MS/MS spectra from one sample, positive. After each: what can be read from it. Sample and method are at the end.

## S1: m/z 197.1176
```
197.1165	81 [C11H17O3+ precursor]
181.1109	5
180.1099	15
179.1070	100 [C11H15O2+ (H2O lost)]
161.0980	23
151.1125	7 [C10H15O+ (CH2O2 lost)]
150.9546	4
141.0741	4
135.1175	21 [C10H15+ (CH2O3 lost)]
135.0790	6
134.1038	7
133.1011	36 [C10H13+ (CH2O2 + H2O lost)]
131.0860	7 [C10H11+ (CH6O3 lost)]
123.0796	4 [C8H11O+ (C3H6O2 lost)]
121.0649	7 [C8H9O+ (C3H8O2 lost)]
119.0829	8
117.0693	7 [C9H9+ (C2H8O3 lost)]
109.0992	4
107.0846	21 [C8H11+ (C3H6O3 lost)]
105.0700	30 [C8H9+ (C3H8O3 lost)]
93.0700	4
91.0524	7
```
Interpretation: The ion is C11H17O3+. Class: Benzofurans. Confidence 1.00. It comes off at 165 s.

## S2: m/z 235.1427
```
235.1428	18 [C13H19N2O2+ precursor]
233.1575	6
233.1046	6
218.1255	6
207.1498	18 [C12H19N2O+ (CO lost)]
191.1283	9
191.0395	7
190.1230	100 [C12H16NO+ (CH3NO lost)]
177.0916	8 [C11H13O2+ (C2H6N2 lost)]
156.1023	7 [C8H14NO2+ (C5H5N lost)]
149.0600	8 [C9H9O2+ (C4H10N2 lost)]
141.0699	6 [C11H9+ (C2H10N2O2 lost)]
134.0981	5
122.0965	16 [C8H12N+]
114.0544	13 [C5H8NO2+]
105.0694	46 [C8H9+]
```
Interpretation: C13H19N2O2+; most likely C13H18N2O2 as [M+H]+. No structure assigned. Class: Carboxylic acids and derivatives. Confidence 0.93. It comes off at 166 s.
Structure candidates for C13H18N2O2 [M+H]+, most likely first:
  O=CNCCCC(=O)NCCc1ccccc1 (in silico) 0.17
  something else 0.83

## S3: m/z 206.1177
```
206.1171	60 [C12H16NO2+ precursor]
190.1196	13
190.0900	4
189.1125	15
188.1067	84 [C12H14NO+ (H2O lost)]
160.0741	6
159.1147	4
159.0875	5
151.0728	4
150.0962	3
148.0770	19
147.0790	3
130.1243	7
130.0656	8 [C9H8N+ (C3H8O2 lost)]
123.0996	5
123.0435	5 [C7H7O2+ (C5H9N lost)]
122.0966	33 [C8H12N+ (C4H4O2 lost)]
119.0840	6
106.0736	19
105.0703	100 [C8H9+]
104.0541	5
103.0548	20 [C8H7+]
```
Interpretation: C12H16NO2+; most likely C12H15NO2 as [M+H]+. No structure assigned. Confidence 0.98. It comes off at 167 s.

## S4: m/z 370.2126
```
370.2106	20 [C21H28N3O3+ precursor]
338.2437	10
321.1936	9
234.1317	8
233.1277	97 [C13H17N2O2+]
220.1674	9
209.1573	9
208.1579	8
207.1487	26 [C12H19N2O+]
198.0722	11
191.1265	10
190.1229	100 [C12H16NO+]
185.0957	8 [C13H13O+]
138.0903	42 [C8H12NO+]
134.0993	13
122.0951	21
121.0642	29 [C8H9O+]
119.0901	9
106.0746	9
105.0694	46 [C8H9+]
103.0569	9
91.0521	8
```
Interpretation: C21H28N3O3+; most likely C21H27N3O3 as [M+H]+. No structure assigned. Confidence 0.93. It comes off at 177 s.

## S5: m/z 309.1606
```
309.1597	100 [C19H21N2O2+ precursor]
289.1805	4
281.1654	19 [C18H21N2O+ (CO lost)]
236.1462	6
222.1275	5 [C16H16N+ (C3H5NO2 lost)]
218.1059	5
162.0921	5 [C10H12NO+]
144.0808	4 [C10H10N+]
137.0592	4 [C8H9O2+]
135.1002	4
134.0966	57 [C9H12N+]
133.0886	4
131.0715	3
131.0485	3 [C9H7O+]
130.0651	4 [C9H8N+]
127.0507	32 [C5H7N2O2+]
120.0802	19 [C8H10N+]
119.0726	6 [C8H9N+•]
110.1050	4
109.1013	16 [C8H13+]
103.0540	4 [C8H7+]
99.0550	4 [C4H7N2O+]
```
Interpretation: C19H21N2O2+; most likely C19H20N2O2 as [M+H]+. No structure assigned. Class: Carboxylic acids and derivatives. Confidence 0.93. It comes off at 179 s.
Structure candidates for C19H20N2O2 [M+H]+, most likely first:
  3,6-dibenzyl-1-methylpiperazine-2,5-dione, CN1C(=O)C(Cc2ccccc2)NC(=O)C1Cc1ccccc1 (in silico) 0.16
  CN1C(=O)C2CC3C=CC=CC3N2C(=O)C1Cc1ccccc1 (in silico) 0.03
  something else 0.81

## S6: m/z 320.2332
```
320.2319	10 [C18H30N3O2+ precursor]
277.1428	2
240.9837	2
234.1317	11
233.1286	89 [C13H17N2O2+ (C5H13N lost)]
219.1419	2
208.1519	6
207.1487	32 [C12H19N2O+]
203.1426	2
191.1257	22
190.1225	100 [C12H16NO+]
189.1389	2
188.1155	2
183.1161	2
163.1105	2
162.9737	3
159.1214	2
122.0967	11 [C8H12N+]
112.0375	2
106.0736	8
105.0704	47 [C8H9+]
103.0536	5 [C8H7+]
```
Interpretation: C18H30N3O2+; most likely C18H29N3O2 as [M+H]+. No structure assigned. Class: Carboxylic acids and derivatives. Confidence 0.98. It comes off at 187 s.

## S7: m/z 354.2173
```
354.2150	13 [C21H28N3O2+ precursor]
352.2224	1
321.1768	1
235.1321	2
234.1315	11
233.1286	100 [C13H17N2O2+]
208.1528	1
207.1492	26 [C12H19N2O+]
192.1316	2
191.1261	10
190.1224	85 [C12H16NO+]
189.1366	5
187.1428	2
175.0746	2
130.0646	2
123.1012	2
122.0962	35 [C8H12N+]
106.0720	11
105.0702	64 [C8H9+]
103.0541	2
```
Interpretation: C21H28N3O2+; most likely C21H27N3O2 as [M+H]+. No structure assigned. Confidence 0.98. It comes off at 188 s.

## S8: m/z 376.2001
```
376.1986	100 [C21H27N3NaO2+ precursor]
374.2097	7
271.2122	6
234.1524	5
206.0892	4
205.0846	11
203.1047	5 [C11H16NaO2+]
191.1452	4
190.1235	5 [C12H16NO+]
190.0927	4
177.0951	5
165.0899	5 [C10H13O2+]
159.0800	6 [C11H11O+]
143.0852	7 [C11H11+]
134.0960	6 [C9H12N+]
133.0638	6 [C9H9O+]
131.0892	4
121.0641	6 [C8H9O+]
109.0994	26
108.0807	10 [C7H10N+]
107.0480	6
105.0708	6 [C8H9+]
```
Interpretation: C21H27N3NaO2+; most likely C21H27N3O2 as [M+Na]+. No structure assigned. Another ion of the same compound would help confirm this. Confidence 0.91. It comes off at 189 s.

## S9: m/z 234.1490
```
234.1484	79 [C14H20NO2+ precursor]
232.1345	3
206.1161	10 [C12H16NO2+ (C2H4 lost)]
190.1205	1
189.1102	7
188.1071	32 [C12H14NO+ (C2H6O lost)]
177.1246	2
160.1125	2
145.0703	2
133.1013	4 [C10H13+]
128.0612	2
123.1014	3
122.0954	12 [C8H12N+]
115.0565	2
106.0735	7
105.0702	100 [C8H9+]
104.9607	2
103.0770	3
103.0544	11 [C8H7+]
```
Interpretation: The ion is C14H20NO2+. Confidence 1.00. It comes off at 191 s.

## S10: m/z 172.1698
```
172.1687	100 [C10H22NO+ precursor]
130.1585	17 [C8H20N+ (C2H2O lost)]
116.1080	12 [C6H14NO+ (C4H8 lost)]
```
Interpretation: C10H22NO+; most likely C10H21NO as [M+H]+. No structure assigned. Class: Carboxylic acids and derivatives. Confidence 0.99. It comes off at 200 s.
Structure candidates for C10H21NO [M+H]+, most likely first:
  N,N-Dibutylacetamide, CCCCN(CCCC)C(C)=O 0.39
  something else 0.61

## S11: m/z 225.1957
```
225.1959	100 [C13H25N2O+ precursor]
179.1049	4
143.1189	12 [C7H15N2O+ (C6H10 lost)]
133.1011	4 [C10H13+ (C3H12N2O lost)]
128.0601	5
100.1109	6 [C6H14N+]
```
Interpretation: Best structure, with high confidence: Dicyclohexylurea, O=C(NC1CCCCC1)NC1CCCCC1 (C13H24N2O, [M+H]+). Class: Organic carbonic acids and derivatives. Confidence 0.93. It comes off at 201 s.
Structure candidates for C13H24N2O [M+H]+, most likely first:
  Dicyclohexylurea, O=C(NC1CCCCC1)NC1CCCCC1 0.93
  something else 0.07

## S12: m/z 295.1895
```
295.1877	6 [C17H27O4+ precursor]
278.1831	20
277.1789	100 [C17H25O3+ (H2O lost)]
249.1833	23 [C16H25O2+ (CH2O2 lost)]
232.1789	6
231.1729	16 [C16H23O+ (CH2O2 + H2O lost)]
213.1628	6 [C16H21+ (CH6O4 lost)]
179.1091	9
177.1267	6 [C12H17O+]
171.1143	7
162.1040	6
161.0947	7
157.1016	7 [C12H13+]
151.0728	7
147.1168	6 [C11H15+]
138.0632	12
137.0594	77 [C8H9O2+]
131.0853	5 [C10H11+]
121.1013	9 [C9H13+]
119.0842	5
111.0436	9 [C6H7O2+]
109.0653	15 [C7H9O+]
```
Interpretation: C17H27O4+; most likely C17H26O4 as [M+H]+. No structure assigned. Confidence 0.74. It comes off at 203 s.

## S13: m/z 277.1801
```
277.1795	23 [C17H25O3+ precursor]
275.2762	8
250.1890	8
249.1821	14
221.1890	11 [C15H25O+ (C2O2 lost)]
203.1793	13 [C15H23+ (C2H2O3 lost)]
201.0477	15
162.0890	9
161.0978	9
157.0987	9
149.1002	10
147.1159	10 [C11H15+]
138.0618	12
137.0593	100 [C8H9O2+]
135.1158	10 [C10H15+]
135.0801	10 [C9H11O+]
123.0830	9
121.1021	12 [C9H13+]
119.0852	9 [C9H11+]
111.0453	12
109.0651	17 [C7H9O+]
105.0705	10 [C8H9+]
```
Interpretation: The ion is C17H25O3+. Confidence 0.99. It comes off at 204 s.

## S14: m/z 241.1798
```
224.1715	2
223.1702	12 [C14H23O2+ (H2O lost)]
205.1588	4 [C14H21O+ (2 H2O lost)]
196.1786	9
195.1747	62 [C13H23O+ (CH2O2 lost)]
187.1465	2
178.1638	2
177.1625	9 [C13H21+ (CH2O2 + H2O lost)]
163.1478	1
141.0904	2
140.1184	1
139.1116	3
137.0942	2
135.1161	3
128.0789	8
127.0756	100 [C7H11O2+]
121.1005	3
114.0993	2
113.0959	44 [C7H13O+]
109.1009	4
99.0416	1
95.0860	6 [C7H11+]
```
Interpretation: Tentative composition C14H25O3+. Confidence 0.84. It comes off at 220 s.

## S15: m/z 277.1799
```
277.1779	40 [C17H25O3+ precursor]
249.1837	11 [C16H25O2+ (CO lost)]
241.1618	5
232.1720	5
231.1722	15
204.1855	5
175.1130	6
161.0964	10 [C11H13O+]
147.1167	10 [C11H15+]
138.0611	22
137.0594	100 [C8H9O2+]
135.1139	5
133.1016	8 [C10H13+]
131.0908	6
121.1022	5 [C9H13+]
119.0844	5 [C9H11+]
111.0429	6 [C6H7O2+]
109.0980	6
109.0631	10
107.0848	8 [C8H11+]
105.0687	5 [C8H9+]
95.0470	6
```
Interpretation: The ion is C17H25O3+. Confidence 0.99. It comes off at 255 s.

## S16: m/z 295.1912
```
295.1895	5 [C17H27O4+ precursor]
293.2097	3
278.1847	13
277.1808	100 [C17H25O3+ (H2O lost)]
250.1896	7
249.1848	27 [C16H25O2+ (CH2O2 lost)]
232.1771	3
231.1735	12 [C16H23O+ (CH2O2 + H2O lost)]
221.1882	4
203.1802	5 [C15H23+ (C2H4O4 lost)]
179.1062	3
175.1115	4
163.1136	3
161.0956	2
151.0766	4
147.1164	5 [C11H15+]
143.0845	3
138.0634	7
137.0597	59 [C8H9O2+]
133.0998	3
125.0586	3
109.0647	5 [C7H9O+]
```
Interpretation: C17H27O4+; most likely C17H26O4 as [M+H]+. No structure assigned. Confidence 0.75. It comes off at 257 s.

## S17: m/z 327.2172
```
295.1902	3
279.1859	2
278.1838	15
277.1808	100 [C17H25O3+ (CH6O2 lost)]
250.1878	1
249.1839	9 [C16H25O2+ (C2H6O3 lost)]
241.1586	1
231.1748	4
203.1787	3
175.1105	2
165.0909	1
163.1121	2
161.0958	3
151.0736	2
147.1170	2
138.0638	3
137.0600	42 [C8H9O2+]
135.1171	2
121.0996	2
119.0854	2
111.0434	3
109.0639	2
```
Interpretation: C18H31O5+; most likely C18H30O5 as [M+H]+. No structure assigned. Confidence 0.95. It comes off at 257 s.
Structure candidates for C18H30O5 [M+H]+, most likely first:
  11-(2-methoxy-3,4-dimethyl-5-oxofuran-2-yl)undecanoic acid, COC1(CCCCCCCCCCC(=O)O)OC(=O)C(C)=C1C 0.41
  COC(=O)CCCCCCCCCCC1(O)OC(=O)C(C)=C1C 0.11
  something else 0.48

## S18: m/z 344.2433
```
296.1956	3
295.1891	10 [C17H27O4+ (CH7NO lost)]
278.1817	17
277.1803	100 [C17H25O3+ (CH9NO2 lost)]
249.1864	5 [C16H25O2+ (C2H9NO3 lost)]
204.1796	3
189.1243	4
175.1117	13 [C12H15O+]
163.1120	4 [C11H15O+]
163.0715	4
161.0975	7
149.0954	4
147.1164	5 [C11H15+]
147.0824	3
138.0645	9
137.0606	49 [C8H9O2+]
135.1140	4
125.0587	5 [C7H9O2+]
119.0846	3
111.0815	5
111.0441	9 [C6H7O2+]
109.0654	4
```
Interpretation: C18H34NO5+; most likely C18H30O5 as [M+NH4]+. No structure assigned. Confidence 0.93. It comes off at 258 s.
Structure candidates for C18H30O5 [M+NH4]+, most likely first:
  11-(2-methoxy-3,4-dimethyl-5-oxofuran-2-yl)undecanoic acid, COC1(CCCCCCCCCCC(=O)O)OC(=O)C(C)=C1C 0.21
  COC(=O)CCCCCCCCCCC1(O)OC(=O)C(C)=C1C 0.05
  methyl 13-oxo-13-(2-oxooxolan-3-yl)tridecanoate, COC(=O)CCCCCCCCCCCC(=O)C1CCOC1=O 0.04
  something else 0.70

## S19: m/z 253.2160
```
236.2102	15
235.2048	72 [C16H27O+ (H2O lost)]
218.1987	14
217.1950	100 [C16H25+ (2 H2O lost)]
191.1792	13 [C14H23+ (C2H6O2 lost)]
179.1426	26 [C12H19O+ (C4H10O lost)]
175.1461	13
165.1270	16 [C11H17O+ (C5H12O lost)]
163.1468	15
161.1323	25
151.1119	20 [C10H15O+]
147.1158	36
137.0945	14
135.1172	24 [C10H15+]
133.1019	33 [C10H13+]
123.1162	19 [C9H15+]
121.1009	26 [C9H13+]
119.0856	36 [C9H11+]
109.1007	33 [C8H13+]
105.0688	35 [C8H9+]
95.0851	17 [C7H11+]
91.0538	14 [C7H7+]
```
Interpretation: The ion is C16H29O2+. Confidence 1.00. It comes off at 269 s.

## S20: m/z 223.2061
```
223.2050	100 [C15H27O+ precursor]
207.0960	6
167.1416	5
142.1308	15
141.1276	96 [C9H17O+ (C6H10 lost)]
135.1178	6
123.1162	10 [C9H15+]
121.1025	7
113.0963	6 [C7H13O+]
111.0413	4
109.0980	8
107.0838	11
95.0854	10 [C7H11+]
```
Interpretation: C15H27O+; most likely C15H26O as [M+H]+. No structure assigned. Confidence 0.94. It comes off at 293 s.

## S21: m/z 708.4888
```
708.4886	100 [C36H70NO12+ precursor]
706.4053	2
693.4716	2
692.4677	4
691.4646	17 [C36H67O12+ (NH3 lost)]
579.3308	3
278.2188	4
277.2153	12 [C18H29O2+]
275.2368	2 [C19H31O+]
234.1920	4
233.1904	23 [C16H25O+]
193.1216	2 [C12H17O2+]
177.1116	4 [C8H17O4+]
165.0915	4 [C10H13O2+]
163.1122	3 [C11H15O+]
159.1138	2
149.0980	2
147.0810	10 [C10H11O+]
135.0816	3
133.0865	6 [C6H13O3+]
121.0648	4 [C8H9O+]
119.0864	2 [C9H11+]
```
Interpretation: C36H70NO12+; most likely C36H66O12 as [M+NH4]+. No structure assigned. Confidence 0.94. It comes off at 323 s.
Structure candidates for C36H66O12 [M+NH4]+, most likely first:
  Octoxynol-11, CC(C)(C)CC(C)(C)c1ccc(OCCOCCOCCOCCOCCOCCOCCOCCOCCOCCOCCO)cc1 0.51
  CCCCCCCCc1ccc(OCCOCCOCCOCCOCCOCCOCCOCCOCCOCCOCCO)cc1 0.11
  something else 0.38

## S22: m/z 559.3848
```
559.3840	100 [C30H55O9+ precursor]
448.2664	12
447.2588	27 [C22H39O9+]
321.2426	18 [C20H33O3+]
293.2033	11
292.1982	13
291.1928	64
278.2188	10
277.2157	68 [C18H29O2+]
259.2038	13 [C18H27O+]
255.1592	15 [C14H23O4+]
234.1953	12
233.1889	37 [C16H25O+]
221.1401	12
209.1158	15 [C12H17O3+]
177.1125	43 [C8H17O4+]
175.0981	12
165.0906	17 [C10H13O2+]
149.0964	10 [C10H13O+]
147.0819	10
133.0864	31 [C6H13O3+]
121.0664	12
```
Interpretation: C30H55O9+; most likely C30H54O9 as [M+H]+. No structure assigned. Confidence 0.94. It comes off at 327 s.
Structure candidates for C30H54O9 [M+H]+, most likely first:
  Anapoe-X-114, CC(C)(C)CC(C)(C)c1ccc(OCCOCCOCCOCCOCCOCCOCCOCCO)cc1 0.46
  something else 0.54

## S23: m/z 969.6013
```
969.6017	100 [C50H81N8O11+ precursor]
952.5875	8
592.3670	8
554.3501	10
469.3016	9
451.2875	9
389.2234	9
388.2234	33
370.2328	21
303.1702	31 [C17H23N2O3+]
298.2121	28 [C15H28N3O3+]
282.1899	17
281.1867	85 [C15H25N2O3+]
268.1719	7
267.1696	44 [C14H23N2O3+]
244.1320	13
233.1285	50 [C13H17N2O2+]
227.1385	24 [C11H19N2O3+]
205.1338	24 [C12H17N2O+]
190.0865	9 [C11H12NO2+]
162.0929	7
134.0964	37 [C9H12N+]
```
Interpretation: C50H81N8O11+; most likely C50H80N8O11 as [M+H]+. No structure assigned. Class: Peptidomimetics. Confidence 0.98. It comes off at 339 s.

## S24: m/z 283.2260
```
283.2252	7 [C17H31O3+ precursor]
265.2148	23 [C17H29O2+ (H2O lost)]
238.2256	9
237.2197	52 [C16H29O+ (CH2O2 lost)]
219.2093	5 [C16H27+ (CH2O2 + H2O lost)]
187.1102	12
181.1613	6
170.1259	18
169.1221	100 [C10H17O2+]
157.1491	8
155.1432	16 [C10H19O+]
155.1033	9
147.1172	8 [C11H15+]
139.1118	12 [C9H15O+]
127.1120	6 [C8H15O+]
125.1298	7
123.1165	9 [C9H15+]
121.1015	9 [C9H13+]
113.0588	7 [C6H9O2+]
109.0985	16
95.0828	11
93.0718	5
```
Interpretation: The ion is C17H31O3+. Confidence 0.94. It comes off at 346 s.

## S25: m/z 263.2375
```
263.2366	100 [C18H31O+ precursor]
246.2284	17
245.2260	45 [C18H29+ (H2O lost)]
219.2079	13
191.1845	6
179.1771	10
175.1499	13
163.1513	6
161.1332	16 [C12H17+]
151.1111	8 [C10H15O+]
149.1318	11 [C11H17+]
147.1162	22 [C11H15+]
137.1313	9 [C10H17+]
135.1186	10
133.1019	23 [C10H13+]
123.1169	7 [C9H15+]
121.1020	12 [C9H13+]
119.0833	12
109.1036	19
107.0848	10 [C8H11+]
95.0853	11 [C7H11+]
93.0686	8
```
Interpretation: The ion is C18H31O+. Class: Fatty Acyls. Confidence 1.00. It comes off at 364 s.

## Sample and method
Sample origin: Cyanobacteria
Acquired on: maXis
Project: Cyanobacteria Plate 32 33 34
Repository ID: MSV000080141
